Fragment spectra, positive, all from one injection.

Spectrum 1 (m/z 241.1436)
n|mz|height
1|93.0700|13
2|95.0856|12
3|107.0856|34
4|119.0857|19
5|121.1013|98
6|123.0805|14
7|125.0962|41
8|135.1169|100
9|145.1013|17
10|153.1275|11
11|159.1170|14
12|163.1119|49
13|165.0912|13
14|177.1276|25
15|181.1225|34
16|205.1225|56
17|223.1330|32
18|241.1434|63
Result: Ion C13H21O4+, likely [M+H]+ of C13H20O4; structure open. Observed at 8.0 min.
Annotated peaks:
  241.1434 C13H21O4+ precursor
  223.1330 C13H19O3+ (H2O lost)
  205.1225 C13H17O2+ (2 H2O lost)
  181.1225 C11H17O2+ (C2H4O2 lost)
  177.1276 C12H17O+ (CH2O2 + H2O lost)
  165.0912 C10H13O2+ (C3H8O2 lost)
  163.1119 C11H15O+ (C2H6O3 lost)
  159.1170 C12H15+ (CH6O4 lost)
  153.1275 C10H17O+ (C3H4O3 lost)
  135.1169 C10H15+
  125.0962 C8H13O+
  123.0805 C8H11O+
  119.0857 C9H11+
  107.0856 C8H11+
  95.0856 C7H11+
  93.0700 C7H9+

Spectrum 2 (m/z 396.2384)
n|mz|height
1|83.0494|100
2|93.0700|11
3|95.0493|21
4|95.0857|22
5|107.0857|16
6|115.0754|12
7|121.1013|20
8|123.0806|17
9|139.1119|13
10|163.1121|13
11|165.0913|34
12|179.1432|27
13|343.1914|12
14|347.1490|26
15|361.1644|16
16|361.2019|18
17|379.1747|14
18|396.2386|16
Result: Composition C21H34NO6+; not identified further. Observed at 8.0 min.
Annotated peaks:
  396.2386 C21H34NO6+ precursor
  361.2019 C21H29O5+ (H2O + NH3 lost)
  343.1914 C21H27O4+ (2 H2O + NH3 lost)
  179.1432 C12H19O+
  165.0913 C10H13O2+
  163.1121 C11H15O+
  139.1119 C9H15O+
  123.0806 C8H11O+
  115.0754 C6H11O2+
  107.0857 C8H11+
  95.0857 C7H11+
  95.0493 C6H7O+
  93.0700 C7H9+
  83.0494 C5H7O+

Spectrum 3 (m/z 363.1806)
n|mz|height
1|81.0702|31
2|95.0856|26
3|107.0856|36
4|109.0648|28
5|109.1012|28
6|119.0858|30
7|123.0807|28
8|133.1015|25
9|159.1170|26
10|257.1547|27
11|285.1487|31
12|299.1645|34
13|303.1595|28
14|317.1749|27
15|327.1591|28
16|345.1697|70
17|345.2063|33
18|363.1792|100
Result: Composition C20H27O6+; not identified further. Observed at 8.0 min.
Annotated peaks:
  363.1792 C20H27O6+ precursor
  345.1697 C20H25O5+ (H2O lost)
  327.1591 C20H23O4+ (2 H2O lost)
  317.1749 C19H25O4+ (CH2O2 lost)
  303.1595 C18H23O4+ (C2H4O2 lost)
  299.1645 C19H23O3+ (CH2O2 + H2O lost)
  285.1487 C18H21O3+ (C2H6O3 lost)
  257.1547 C17H21O2+
  159.1170 C12H15+
  123.0807 C8H11O+
  119.0858 C9H11+
  109.1012 C8H13+
  109.0648 C7H9O+
  107.0856 C8H11+
  95.0856 C7H11+
  81.0702 C6H9+

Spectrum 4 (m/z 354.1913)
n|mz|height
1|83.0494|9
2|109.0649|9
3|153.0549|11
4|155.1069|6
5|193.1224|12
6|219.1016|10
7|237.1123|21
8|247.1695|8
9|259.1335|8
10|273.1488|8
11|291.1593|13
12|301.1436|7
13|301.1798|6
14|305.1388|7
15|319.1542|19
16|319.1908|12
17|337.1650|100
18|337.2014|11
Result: Ion C18H28NO6+, likely [M+NH4]+ of C18H24O6; structure open. Observed at 8.0 min.
Annotated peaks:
  337.1650 C18H25O6+ (NH3 lost)
  319.1542 C18H23O5+ (H2O + NH3 lost)
  305.1388 C17H21O5+ (CH7NO lost)
  301.1436 C18H21O4+ (2 H2O + NH3 lost)
  291.1593 C17H23O4+ (CH5NO2 lost)
  273.1488 C17H21O3+ (CH7NO3 lost)
  259.1335 C16H19O3+ (C2H9NO3 lost)
  247.1695 C16H23O2+
  237.1123 C13H17O4+
  219.1016 C13H15O3+
  193.1224 C12H17O2+
  155.1069 C9H15O2+
  153.0549 C8H9O3+
  109.0649 C7H9O+
  83.0494 C5H7O+

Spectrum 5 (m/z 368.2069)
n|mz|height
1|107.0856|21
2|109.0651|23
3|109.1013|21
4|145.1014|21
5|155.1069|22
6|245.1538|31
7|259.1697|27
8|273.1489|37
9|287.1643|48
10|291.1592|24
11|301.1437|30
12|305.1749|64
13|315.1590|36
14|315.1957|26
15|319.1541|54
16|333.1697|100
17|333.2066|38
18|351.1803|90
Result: Ion C19H30NO6+, likely [M+NH4]+ of C19H26O6; structure open. Observed at 8.0 min.
Annotated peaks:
  351.1803 C19H27O6+ (NH3 lost)
  333.1697 C19H25O5+ (H2O + NH3 lost)
  319.1541 C18H23O5+ (CH7NO lost)
  315.1590 C19H23O4+ (2 H2O + NH3 lost)
  305.1749 C18H25O4+ (CH5NO2 lost)
  301.1437 C18H21O4+ (CH9NO2 lost)
  291.1592 C17H23O4+ (C2H7NO2 lost)
  287.1643 C18H23O3+ (CH7NO3 lost)
  273.1489 C17H21O3+ (C2H9NO3 lost)
  259.1697 C17H23O2+
  245.1538 C16H21O2+
  155.1069 C9H15O2+
  109.1013 C8H13+
  109.0651 C7H9O+
  107.0856 C8H11+

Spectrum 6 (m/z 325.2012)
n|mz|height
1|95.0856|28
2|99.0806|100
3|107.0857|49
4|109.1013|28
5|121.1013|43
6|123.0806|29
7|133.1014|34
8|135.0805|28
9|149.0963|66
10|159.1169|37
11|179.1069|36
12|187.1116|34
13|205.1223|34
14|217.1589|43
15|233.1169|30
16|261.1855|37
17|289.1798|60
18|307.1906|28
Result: Composition C18H29O5+; not identified further. Observed at 8.0 min.
Annotated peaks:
  307.1906 C18H27O4+ (H2O lost)
  289.1798 C18H25O3+ (2 H2O lost)
  261.1855 C17H25O2+ (CH2O2 + H2O lost)
  217.1589 C15H21O+
  205.1223 C13H17O2+
  179.1069 C11H15O2+
  159.1169 C12H15+
  149.0963 C10H13O+
  135.0805 C9H11O+
  123.0806 C8H11O+
  109.1013 C8H13+
  107.0857 C8H11+
  99.0806 C6H11O+
  95.0856 C7H11+

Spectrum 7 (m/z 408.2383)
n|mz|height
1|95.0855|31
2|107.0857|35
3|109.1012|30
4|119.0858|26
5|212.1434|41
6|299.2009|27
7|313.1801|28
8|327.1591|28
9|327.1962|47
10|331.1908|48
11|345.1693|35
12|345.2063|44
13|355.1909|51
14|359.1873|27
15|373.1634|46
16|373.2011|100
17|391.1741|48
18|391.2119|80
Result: Composition C22H34NO6+; not identified further. Observed at 8.0 min.
Annotated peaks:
  391.2119 C22H31O6+ (NH3 lost)
  373.2011 C22H29O5+ (H2O + NH3 lost)
  355.1909 C22H27O4+ (2 H2O + NH3 lost)
  345.2063 C21H29O4+ (CH5NO2 lost)
  345.1693 C20H25O5+ (C2H9NO lost)
  331.1908 C20H27O4+ (C2H7NO2 lost)
  327.1962 C21H27O3+ (CH7NO3 lost)
  327.1591 C20H23O4+ (C2H11NO2 lost)
  313.1801 C20H25O3+ (C2H9NO3 lost)
  299.2009 C20H27O2+
  212.1434 C15H18N+
  119.0858 C9H11+
  109.1012 C8H13+
  107.0857 C8H11+
  95.0855 C7H11+

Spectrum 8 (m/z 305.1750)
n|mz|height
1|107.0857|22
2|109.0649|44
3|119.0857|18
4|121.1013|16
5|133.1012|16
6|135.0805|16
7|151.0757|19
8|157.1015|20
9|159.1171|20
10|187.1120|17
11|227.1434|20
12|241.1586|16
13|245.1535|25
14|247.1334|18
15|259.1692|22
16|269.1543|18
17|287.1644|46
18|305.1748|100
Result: Level 3: related to the [M+H]+ ion of parthenolide, C=C1C(=O)OC2C1CCC(C)=CCCC1(C)OC21, with +C3H4O (+56.0262 Da). Likely C18H24O4, observed as [M+H]+. The formula is firmer than the structure. Possibly an in-source product of scan 5. Observed at 8.0 min.
Annotated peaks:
  305.1748 C18H25O4+ precursor
  287.1644 C18H23O3+ (H2O lost)
  269.1543 C18H21O2+ (2 H2O lost)
  259.1692 C17H23O2+ (CH2O2 lost)
  247.1334 C15H19O3+ (C3H6O lost)
  245.1535 C16H21O2+ (C2H4O2 lost)
  241.1586 C17H21O+ (CH2O2 + H2O lost)
  227.1434 C16H19O+ (C2H6O3 lost)
  187.1120 C13H15O+
  159.1171 C12H15+
  157.1015 C12H13+
  151.0757 C9H11O2+
  135.0805 C9H11O+
  119.0857 C9H11+
  109.0649 C7H9O+
  107.0857 C8H11+

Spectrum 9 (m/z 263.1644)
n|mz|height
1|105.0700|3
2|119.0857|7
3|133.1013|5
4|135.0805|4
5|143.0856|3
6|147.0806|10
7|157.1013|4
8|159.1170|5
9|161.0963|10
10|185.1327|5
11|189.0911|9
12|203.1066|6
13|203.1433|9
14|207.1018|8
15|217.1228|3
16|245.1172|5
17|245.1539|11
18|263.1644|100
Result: Level 3: related to the [M+H]+ ion of parthenolide, C=C1C(=O)OC2C1CCC(C)=CCCC1(C)OC21, with +CH2 (+14.0157 Da). That gives C16H22O3 ([M+H]+). The link is tentative. Observed at 8.0 min.
Annotated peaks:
  263.1644 C16H23O3+ precursor
  245.1539 C16H21O2+ (H2O lost)
  217.1228 C14H17O2+ (C2H6O lost)
  203.1433 C14H19O+ (C2H4O2 lost)
  203.1066 C13H15O2+ (C3H8O lost)
  189.0911 C12H13O2+ (C4H10O lost)
  185.1327 C14H17+ (C2H6O3 lost)
  161.0963 C11H13O+
  159.1170 C12H15+
  157.1013 C12H13+
  147.0806 C10H11O+
  143.0856 C11H11+
  135.0805 C9H11O+
  119.0857 C9H11+
  105.0700 C8H9+

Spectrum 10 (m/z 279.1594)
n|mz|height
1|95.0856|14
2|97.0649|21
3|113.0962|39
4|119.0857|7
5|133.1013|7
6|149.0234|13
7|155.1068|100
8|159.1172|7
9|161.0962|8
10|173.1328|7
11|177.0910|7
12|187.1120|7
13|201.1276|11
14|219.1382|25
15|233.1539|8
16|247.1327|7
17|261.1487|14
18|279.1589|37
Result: Ion C16H23O4+, likely [M+H]+ of C16H22O4; structure open. Observed at 8.0 min.
Annotated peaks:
  279.1589 C16H23O4+ precursor
  261.1487 C16H21O3+ (H2O lost)
  247.1327 C15H19O3+ (CH4O lost)
  233.1539 C15H21O2+ (CH2O2 lost)
  219.1382 C14H19O2+ (C2H4O2 lost)
  201.1276 C14H17O+ (C2H6O3 lost)
  187.1120 C13H15O+ (C3H8O3 lost)
  177.0910 C11H13O2+
  173.1328 C13H17+
  161.0962 C11H13O+
  159.1172 C12H15+
  155.1068 C9H15O2+
  149.0234 C8H5O3+
  119.0857 C9H11+
  113.0962 C7H13O+
  97.0649 C6H9O+
  95.0856 C7H11+

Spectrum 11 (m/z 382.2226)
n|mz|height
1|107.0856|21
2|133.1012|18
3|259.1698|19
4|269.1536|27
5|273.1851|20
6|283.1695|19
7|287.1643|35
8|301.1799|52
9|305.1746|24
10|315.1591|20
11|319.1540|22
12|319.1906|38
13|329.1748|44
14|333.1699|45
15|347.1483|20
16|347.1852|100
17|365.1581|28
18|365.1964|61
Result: Ion C20H32NO6+, likely [M+NH4]+ of C20H28O6; structure open. Observed at 8.1 min.
Annotated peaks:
  365.1964 C20H29O6+ (NH3 lost)
  347.1852 C20H27O5+ (H2O + NH3 lost)
  333.1699 C19H25O5+ (CH7NO lost)
  329.1748 C20H25O4+ (2 H2O + NH3 lost)
  319.1906 C19H27O4+ (CH5NO2 lost)
  319.1540 C18H23O5+ (C2H9NO lost)
  315.1591 C19H23O4+ (CH9NO2 lost)
  305.1746 C18H25O4+ (C2H7NO2 lost)
  301.1799 C19H25O3+ (CH7NO3 lost)
  287.1643 C18H23O3+ (C2H9NO3 lost)
  283.1695 C19H23O2+ (CH9NO4 lost)
  273.1851 C18H25O2+
  269.1536 C18H21O2+
  259.1698 C17H23O2+
  107.0856 C8H11+

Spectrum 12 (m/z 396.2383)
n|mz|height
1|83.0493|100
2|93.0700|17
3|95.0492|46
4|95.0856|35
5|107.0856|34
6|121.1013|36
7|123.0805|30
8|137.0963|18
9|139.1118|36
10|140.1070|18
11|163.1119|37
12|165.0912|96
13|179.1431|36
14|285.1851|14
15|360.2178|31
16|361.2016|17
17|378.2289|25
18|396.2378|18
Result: Composition C21H34NO6+; not identified further. Observed at 8.1 min.
Annotated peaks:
  396.2378 C21H34NO6+ precursor
  378.2289 C21H32NO5+ (H2O lost)
  361.2016 C21H29O5+ (H2O + NH3 lost)
  360.2178 C21H30NO4+ (2 H2O lost)
  285.1851 C19H25O2+
  179.1431 C12H19O+
  165.0912 C10H13O2+
  163.1119 C11H15O+
  140.1070 C8H14NO+
  139.1118 C9H15O+
  137.0963 C9H13O+
  123.0805 C8H11O+
  107.0856 C8H11+
  95.0856 C7H11+
  95.0492 C6H7O+
  93.0700 C7H9+
  83.0493 C5H7O+

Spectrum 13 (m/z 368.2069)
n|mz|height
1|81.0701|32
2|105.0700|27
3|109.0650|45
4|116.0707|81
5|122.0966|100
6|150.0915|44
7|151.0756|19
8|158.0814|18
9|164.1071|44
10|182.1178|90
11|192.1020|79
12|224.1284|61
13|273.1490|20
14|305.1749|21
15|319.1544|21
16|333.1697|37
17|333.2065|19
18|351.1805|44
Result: Composition C19H30NO6+; not identified further. Observed at 8.1 min.
Annotated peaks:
  351.1805 C19H27O6+ (NH3 lost)
  333.1697 C19H25O5+ (H2O + NH3 lost)
  319.1544 C18H23O5+ (CH7NO lost)
  305.1749 C18H25O4+ (CH5NO2 lost)
  273.1490 C17H21O3+ (C2H9NO3 lost)
  224.1284 C12H18NO3+
  192.1020 C11H14NO2+
  182.1178 C10H16NO2+
  164.1071 C10H14NO+
  158.0814 C7H12NO3+
  151.0756 C9H11O2+
  150.0915 C9H12NO+
  109.0650 C7H9O+
  105.0700 C8H9+
  81.0701 C6H9+

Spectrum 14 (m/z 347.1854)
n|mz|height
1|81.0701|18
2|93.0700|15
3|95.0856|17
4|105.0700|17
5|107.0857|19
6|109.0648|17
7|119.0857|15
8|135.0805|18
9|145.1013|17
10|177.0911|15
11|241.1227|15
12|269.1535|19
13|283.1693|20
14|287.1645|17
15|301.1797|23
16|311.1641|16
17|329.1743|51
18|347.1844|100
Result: Composition C20H27O5+; not identified further. Observed at 8.1 min.
Annotated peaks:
  347.1844 C20H27O5+ precursor
  329.1743 C20H25O4+ (H2O lost)
  311.1641 C20H23O3+ (2 H2O lost)
  301.1797 C19H25O3+ (CH2O2 lost)
  287.1645 C18H23O3+ (C2H4O2 lost)
  283.1693 C19H23O2+ (CH2O2 + H2O lost)
  269.1535 C18H21O2+ (C2H6O3 lost)
  241.1227 C16H17O2+
  177.0911 C11H13O2+
  135.0805 C9H11O+
  119.0857 C9H11+
  109.0648 C7H9O+
  107.0857 C8H11+
  105.0700 C8H9+
  95.0856 C7H11+
  93.0700 C7H9+
  81.0701 C6H9+

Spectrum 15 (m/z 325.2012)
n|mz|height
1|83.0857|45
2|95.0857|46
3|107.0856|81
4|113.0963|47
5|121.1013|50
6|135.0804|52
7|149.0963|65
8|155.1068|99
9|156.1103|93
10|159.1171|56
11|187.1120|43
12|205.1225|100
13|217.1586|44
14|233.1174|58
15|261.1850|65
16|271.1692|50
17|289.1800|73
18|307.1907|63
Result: Composition C18H29O5+; not identified further. Observed at 8.1 min.
Annotated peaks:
  307.1907 C18H27O4+ (H2O lost)
  289.1800 C18H25O3+ (2 H2O lost)
  271.1692 C18H23O2+ (3 H2O lost)
  261.1850 C17H25O2+ (CH2O2 + H2O lost)
  217.1586 C15H21O+
  205.1225 C13H17O2+
  159.1171 C12H15+
  155.1068 C9H15O2+
  149.0963 C10H13O+
  135.0804 C9H11O+
  113.0963 C7H13O+
  107.0856 C8H11+
  95.0857 C7H11+
  83.0857 C6H11+

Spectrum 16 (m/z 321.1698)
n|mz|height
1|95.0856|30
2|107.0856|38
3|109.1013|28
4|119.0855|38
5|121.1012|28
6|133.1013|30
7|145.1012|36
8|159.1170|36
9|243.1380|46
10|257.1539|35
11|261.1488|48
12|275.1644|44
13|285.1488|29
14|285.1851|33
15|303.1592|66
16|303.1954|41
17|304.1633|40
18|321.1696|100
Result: Ion C18H25O5+, likely [M+H]+ of C18H24O5; structure open. Observed at 8.1 min.
Annotated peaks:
  321.1696 C18H25O5+ precursor
  303.1592 C18H23O4+ (H2O lost)
  285.1488 C18H21O3+ (2 H2O lost)
  275.1644 C17H23O3+ (CH2O2 lost)
  261.1488 C16H21O3+ (C2H4O2 lost)
  257.1539 C17H21O2+ (CH2O2 + H2O lost)
  243.1380 C16H19O2+ (C2H6O3 lost)
  159.1170 C12H15+
  119.0855 C9H11+
  109.1013 C8H13+
  107.0856 C8H11+
  95.0856 C7H11+

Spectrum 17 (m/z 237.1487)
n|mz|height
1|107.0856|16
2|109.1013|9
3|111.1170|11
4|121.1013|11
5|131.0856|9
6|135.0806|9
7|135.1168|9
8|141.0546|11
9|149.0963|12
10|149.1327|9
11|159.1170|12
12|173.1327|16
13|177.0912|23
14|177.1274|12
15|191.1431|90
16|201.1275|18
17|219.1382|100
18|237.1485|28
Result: Ion C14H21O3+, likely [M+H]+ of C14H20O3; structure open. Observed at 8.1 min.
Chance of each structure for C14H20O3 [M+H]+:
  CC(=O)C=C(C)C12OOC(C=C1C)CC2(C)C 0.18
  foedanolide, CCCCC1C(=O)C(C)=C(C)C12CCC(=O)O2 0.04
  none of these 0.78
Annotated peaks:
  237.1485 C14H21O3+ precursor
  219.1382 C14H19O2+ (H2O lost)
  201.1275 C14H17O+ (2 H2O lost)
  191.1431 C13H19O+ (CH2O2 lost)
  177.1274 C12H17O+ (C2H4O2 lost)
  177.0912 C11H13O2+ (C3H8O lost)
  173.1327 C13H17+ (CH2O2 + H2O lost)
  159.1170 C12H15+ (C2H6O3 lost)
  149.1327 C11H17+ (C3H4O3 lost)
  149.0963 C10H13O+ (C4H8O2 lost)
  141.0546 C7H9O3+ (C7H12 lost)
  135.1168 C10H15+
  135.0806 C9H11O+
  131.0856 C10H11+
  111.1170 C8H15+
  109.1013 C8H13+
  107.0856 C8H11+

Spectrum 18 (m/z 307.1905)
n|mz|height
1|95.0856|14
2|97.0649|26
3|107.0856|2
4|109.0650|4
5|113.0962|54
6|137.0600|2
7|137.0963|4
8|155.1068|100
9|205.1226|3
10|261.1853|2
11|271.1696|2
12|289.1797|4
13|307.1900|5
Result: Tentative composition C18H27O4+. Likely class: Prenol lipids. Observed at 8.1 min.
Annotated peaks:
  307.1900 C18H27O4+ precursor
  289.1797 C18H25O3+ (H2O lost)
  155.1068 C9H15O2+
  113.0962 C7H13O+
  97.0649 C6H9O+
  95.0856 C7H11+

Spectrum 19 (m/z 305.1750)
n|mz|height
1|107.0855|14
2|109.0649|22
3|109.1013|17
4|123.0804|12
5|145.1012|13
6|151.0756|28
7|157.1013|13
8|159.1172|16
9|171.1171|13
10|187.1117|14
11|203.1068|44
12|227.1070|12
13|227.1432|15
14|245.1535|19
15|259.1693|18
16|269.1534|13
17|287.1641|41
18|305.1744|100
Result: Composition C18H25O4+; not identified further. Observed at 8.1 min.
Annotated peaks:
  305.1744 C18H25O4+ precursor
  287.1641 C18H23O3+ (H2O lost)
  269.1534 C18H21O2+ (2 H2O lost)
  259.1693 C17H23O2+ (CH2O2 lost)
  245.1535 C16H21O2+ (C2H4O2 lost)
  227.1432 C16H19O+ (C2H6O3 lost)
  227.1070 C15H15O2+ (C3H10O2 lost)
  203.1068 C13H15O2+
  187.1117 C13H15O+
  171.1171 C13H15+
  159.1172 C12H15+
  157.1013 C12H13+
  151.0756 C9H11O2+
  123.0804 C8H11O+
  109.1013 C8H13+
  109.0649 C7H9O+
  107.0855 C8H11+

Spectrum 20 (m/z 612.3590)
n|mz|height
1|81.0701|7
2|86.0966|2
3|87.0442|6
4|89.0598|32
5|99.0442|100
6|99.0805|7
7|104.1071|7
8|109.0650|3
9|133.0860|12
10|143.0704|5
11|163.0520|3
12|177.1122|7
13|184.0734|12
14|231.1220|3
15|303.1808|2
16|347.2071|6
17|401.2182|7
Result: Ion C28H54NO13+, likely [M+NH4]+ of C28H50O13; structure open. Observed at 8.2 min.
Annotated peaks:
  347.2071 C17H31O7+
  184.0734 C9H12O4+•
  177.1122 C8H17O4+
  143.0704 C7H11O3+
  99.0805 C6H11O+
  99.0442 C5H7O2+
  89.0598 C4H9O2+
  87.0442 C4H7O2+
  81.0701 C6H9+

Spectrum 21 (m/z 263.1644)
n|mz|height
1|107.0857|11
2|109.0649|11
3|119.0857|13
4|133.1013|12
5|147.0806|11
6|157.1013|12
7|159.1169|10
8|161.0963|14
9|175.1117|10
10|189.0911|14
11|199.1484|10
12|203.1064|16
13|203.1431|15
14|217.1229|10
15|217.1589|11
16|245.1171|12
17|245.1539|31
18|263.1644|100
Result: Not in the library, but it fragments like Damsin (C=C1C(=O)OC2C1CCC(C)C1CCC(=O)C12C) offset by +14.0157 = +CH2. That gives C16H22O3 ([M+H]+). Likely change: one more CH2 (methylated form or homolog). The scaffold is a hypothesis. Observed at 8.2 min.
Annotated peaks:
  263.1644 C16H23O3+ precursor
  245.1539 C16H21O2+ (H2O lost)
  217.1589 C15H21O+ (CH2O2 lost)
  203.1431 C14H19O+ (C2H4O2 lost)
  203.1064 C13H15O2+ (C3H8O lost)
  199.1484 C15H19+ (CH2O2 + H2O lost)
  189.0911 C12H13O2+ (C4H10O lost)
  175.1117 C12H15O+ (C4H8O2 lost)
  161.0963 C11H13O+
  159.1169 C12H15+
  157.1013 C12H13+
  147.0806 C10H11O+
  119.0857 C9H11+
  109.0649 C7H9O+
  107.0857 C8H11+

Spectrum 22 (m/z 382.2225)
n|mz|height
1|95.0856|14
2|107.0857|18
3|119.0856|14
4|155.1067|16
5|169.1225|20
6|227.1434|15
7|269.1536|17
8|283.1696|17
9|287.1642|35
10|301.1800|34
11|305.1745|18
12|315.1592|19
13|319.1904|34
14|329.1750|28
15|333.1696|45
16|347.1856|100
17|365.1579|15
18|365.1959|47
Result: Ion C20H32NO6+, likely [M+NH4]+ of C20H28O6; structure open. Observed at 8.2 min.
Annotated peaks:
  365.1959 C20H29O6+ (NH3 lost)
  347.1856 C20H27O5+ (H2O + NH3 lost)
  333.1696 C19H25O5+ (CH7NO lost)
  329.1750 C20H25O4+ (2 H2O + NH3 lost)
  319.1904 C19H27O4+ (CH5NO2 lost)
  315.1592 C19H23O4+ (CH9NO2 lost)
  305.1745 C18H25O4+ (C2H7NO2 lost)
  301.1800 C19H25O3+ (CH7NO3 lost)
  287.1642 C18H23O3+ (C2H9NO3 lost)
  283.1696 C19H23O2+ (CH9NO4 lost)
  269.1536 C18H21O2+
  169.1225 C10H17O2+
  155.1067 C9H15O2+
  119.0856 C9H11+
  107.0857 C8H11+
  95.0856 C7H11+

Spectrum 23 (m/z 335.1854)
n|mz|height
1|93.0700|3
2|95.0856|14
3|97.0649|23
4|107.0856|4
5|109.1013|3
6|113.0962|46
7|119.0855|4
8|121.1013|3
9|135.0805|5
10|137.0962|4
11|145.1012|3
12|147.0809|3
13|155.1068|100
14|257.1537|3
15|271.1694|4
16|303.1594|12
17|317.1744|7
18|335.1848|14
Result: Composition C19H27O5+; not identified further. Observed at 8.2 min.
Annotated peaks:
  335.1848 C19H27O5+ precursor
  317.1744 C19H25O4+ (H2O lost)
  303.1594 C18H23O4+ (CH4O lost)
  155.1068 C9H15O2+
  135.0805 C9H11O+
  113.0962 C7H13O+
  97.0649 C6H9O+
  95.0856 C7H11+

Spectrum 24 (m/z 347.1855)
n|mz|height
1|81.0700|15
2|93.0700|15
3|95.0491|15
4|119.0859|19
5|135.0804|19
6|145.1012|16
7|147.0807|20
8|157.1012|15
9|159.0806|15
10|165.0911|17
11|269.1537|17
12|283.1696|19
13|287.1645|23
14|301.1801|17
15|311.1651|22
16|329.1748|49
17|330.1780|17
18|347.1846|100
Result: Composition C20H27O5+; not identified further. Observed at 8.2 min.
Annotated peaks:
  347.1846 C20H27O5+ precursor
  329.1748 C20H25O4+ (H2O lost)
  311.1651 C20H23O3+ (2 H2O lost)
  301.1801 C19H25O3+ (CH2O2 lost)
  287.1645 C18H23O3+ (C2H4O2 lost)
  283.1696 C19H23O2+ (CH2O2 + H2O lost)
  269.1537 C18H21O2+ (C2H6O3 lost)
  165.0911 C10H13O2+
  159.0806 C11H11O+
  157.1012 C12H13+
  147.0807 C10H11O+
  135.0804 C9H11O+
  119.0859 C9H11+
  95.0491 C6H7O+
  93.0700 C7H9+
  81.0700 C6H9+

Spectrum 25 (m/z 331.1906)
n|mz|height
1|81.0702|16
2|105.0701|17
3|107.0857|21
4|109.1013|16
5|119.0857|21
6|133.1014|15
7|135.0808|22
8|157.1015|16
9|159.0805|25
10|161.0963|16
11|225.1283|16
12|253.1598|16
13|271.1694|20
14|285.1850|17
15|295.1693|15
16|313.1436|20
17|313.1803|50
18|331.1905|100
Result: Composition C20H27O4+; not identified further. Observed at 8.2 min.
Annotated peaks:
  331.1905 C20H27O4+ precursor
  313.1803 C20H25O3+ (H2O lost)
  295.1693 C20H23O2+ (2 H2O lost)
  285.1850 C19H25O2+ (CH2O2 lost)
  271.1694 C18H23O2+ (C2H4O2 lost)
  253.1598 C18H21O+ (C2H6O3 lost)
  225.1283 C16H17O+
  161.0963 C11H13O+
  159.0805 C11H11O+
  157.1015 C12H13+
  135.0808 C9H11O+
  119.0857 C9H11+
  109.1013 C8H13+
  107.0857 C8H11+
  105.0701 C8H9+
  81.0702 C6H9+

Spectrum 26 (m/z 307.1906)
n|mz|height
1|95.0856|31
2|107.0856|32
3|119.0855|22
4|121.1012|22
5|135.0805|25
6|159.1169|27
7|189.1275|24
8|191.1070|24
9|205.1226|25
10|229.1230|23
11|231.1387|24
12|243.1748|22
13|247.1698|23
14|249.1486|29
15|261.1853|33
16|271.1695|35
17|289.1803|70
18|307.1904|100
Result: Level 3: related to the [M+H]+ ion of parthenolide, C=C1C(=O)OC2C1CCC(C)=CCCC1(C)OC21, with +C3H6O (+58.0419 Da). So [M+H]+ of C18H26O4. The scaffold is a hypothesis. Observed at 8.2 min.
Annotated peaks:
  307.1904 C18H27O4+ precursor
  289.1803 C18H25O3+ (H2O lost)
  271.1695 C18H23O2+ (2 H2O lost)
  261.1853 C17H25O2+ (CH2O2 lost)
  249.1486 C15H21O3+ (C3H6O lost)
  247.1698 C16H23O2+ (C2H4O2 lost)
  243.1748 C17H23O+ (CH2O2 + H2O lost)
  231.1387 C15H19O2+ (C3H8O2 lost)
  229.1230 C15H17O2+ (C3H10O2 lost)
  205.1226 C13H17O2+
  191.1070 C12H15O2+
  189.1275 C13H17O+
  159.1169 C12H15+
  119.0855 C9H11+
  107.0856 C8H11+
  95.0856 C7H11+

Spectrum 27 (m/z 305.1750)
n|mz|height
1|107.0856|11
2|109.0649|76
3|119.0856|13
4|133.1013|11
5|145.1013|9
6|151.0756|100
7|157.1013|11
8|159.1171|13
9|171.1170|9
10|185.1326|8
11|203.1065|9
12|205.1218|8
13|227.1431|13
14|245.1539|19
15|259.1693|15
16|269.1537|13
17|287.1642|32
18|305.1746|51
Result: Composition C18H25O4+; not identified further. Observed at 8.2 min.
Annotated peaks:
  305.1746 C18H25O4+ precursor
  287.1642 C18H23O3+ (H2O lost)
  269.1537 C18H21O2+ (2 H2O lost)
  259.1693 C17H23O2+ (CH2O2 lost)
  245.1539 C16H21O2+ (C2H4O2 lost)
  227.1431 C16H19O+ (C2H6O3 lost)
  205.1218 C13H17O2+
  203.1065 C13H15O2+
  185.1326 C14H17+
  171.1170 C13H15+
  159.1171 C12H15+
  157.1013 C12H13+
  151.0756 C9H11O2+
  119.0856 C9H11+
  109.0649 C7H9O+
  107.0856 C8H11+

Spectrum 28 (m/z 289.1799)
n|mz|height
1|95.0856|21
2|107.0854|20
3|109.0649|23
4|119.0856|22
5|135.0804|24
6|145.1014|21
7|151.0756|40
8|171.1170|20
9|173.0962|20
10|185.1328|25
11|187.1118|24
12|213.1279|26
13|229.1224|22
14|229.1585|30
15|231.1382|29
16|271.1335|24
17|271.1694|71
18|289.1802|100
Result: Composition C18H25O3+; not identified further. Observed at 8.3 min.
Annotated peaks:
  289.1802 C18H25O3+ precursor
  271.1694 C18H23O2+ (H2O lost)
  231.1382 C15H19O2+ (C3H6O lost)
  229.1585 C16H21O+ (C2H4O2 lost)
  229.1224 C15H17O2+ (C3H8O lost)
  213.1279 C15H17O+ (C3H8O2 lost)
  187.1118 C13H15O+
  185.1328 C14H17+
  173.0962 C12H13O+
  171.1170 C13H15+
  151.0756 C9H11O2+
  135.0804 C9H11O+
  119.0856 C9H11+
  109.0649 C7H9O+
  107.0854 C8H11+
  95.0856 C7H11+

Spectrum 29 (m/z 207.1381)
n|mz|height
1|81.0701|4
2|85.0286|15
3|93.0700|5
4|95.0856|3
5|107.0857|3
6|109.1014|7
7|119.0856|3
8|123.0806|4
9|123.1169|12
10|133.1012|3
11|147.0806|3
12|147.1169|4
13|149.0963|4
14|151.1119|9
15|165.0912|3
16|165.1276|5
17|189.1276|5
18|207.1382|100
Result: Composition C13H19O2+; not identified further. Observed at 8.3 min.
Annotated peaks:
  207.1382 C13H19O2+ precursor
  189.1276 C13H17O+ (H2O lost)
  165.1276 C11H17O+ (C2H2O lost)
  165.0912 C10H13O2+ (C3H6 lost)
  151.1119 C10H15O+ (C3H4O lost)
  149.0963 C10H13O+ (C3H6O lost)
  147.1169 C11H15+ (C2H4O2 lost)
  147.0806 C10H11O+ (C3H8O lost)
  123.1169 C9H15+ (C4H4O2 lost)
  123.0806 C8H11O+ (C5H8O lost)
  119.0856 C9H11+ (C4H8O2 lost)
  109.1014 C8H13+ (C5H6O2 lost)
  107.0857 C8H11+
  95.0856 C7H11+
  93.0700 C7H9+
  85.0286 C4H5O2+
  81.0701 C6H9+

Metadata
Source given for the study: Ocean Environmental Samples
MS platform: Q Exactive
Study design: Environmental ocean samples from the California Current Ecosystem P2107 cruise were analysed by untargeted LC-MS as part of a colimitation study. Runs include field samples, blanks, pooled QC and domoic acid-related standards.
Sample metadata: method: Q Exactive
Dataset: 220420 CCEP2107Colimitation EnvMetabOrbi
